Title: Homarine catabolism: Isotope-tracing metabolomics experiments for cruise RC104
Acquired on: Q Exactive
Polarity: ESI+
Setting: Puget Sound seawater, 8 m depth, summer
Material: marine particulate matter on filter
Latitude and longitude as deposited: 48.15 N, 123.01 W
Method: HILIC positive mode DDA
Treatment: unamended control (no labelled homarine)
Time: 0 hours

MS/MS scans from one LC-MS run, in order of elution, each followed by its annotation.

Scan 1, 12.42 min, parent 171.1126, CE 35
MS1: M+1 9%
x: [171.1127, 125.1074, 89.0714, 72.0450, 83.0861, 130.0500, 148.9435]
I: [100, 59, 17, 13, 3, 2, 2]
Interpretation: Likely formula C8H14N2O2 ([M+H]+, ion C8H15N2O2+). Class: Carboxylic acids and derivatives.
Annotated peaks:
- 72.0450 C3H6NO+ (loss of C5H9NO)
- 83.0861 C6H11+ (loss of C2H4N2O2)
- 89.0714 C3H9N2O+ (loss of C5H6O)
- 125.1074 C7H13N2+ (loss of CH2O2)
- 171.1127 C8H15N2O2+ precursor

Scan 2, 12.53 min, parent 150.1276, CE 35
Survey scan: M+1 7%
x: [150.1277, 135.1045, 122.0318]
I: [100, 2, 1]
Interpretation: Composition C10H16N+; not identified further.
Annotated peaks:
- 135.1045 C9H13N+•
- 150.1277 C10H16N+ precursor

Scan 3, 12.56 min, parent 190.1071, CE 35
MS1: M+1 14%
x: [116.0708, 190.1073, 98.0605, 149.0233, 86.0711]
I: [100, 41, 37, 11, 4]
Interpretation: Composition C8H16NO4+; not identified further. Class: Carboxylic acids and derivatives.
Annotated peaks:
- 98.0605 C5H8NO+ (loss of C3H8O3)
- 116.0708 C5H10NO2+ (loss of C3H6O2)
- 190.1073 C8H16NO4+ precursor
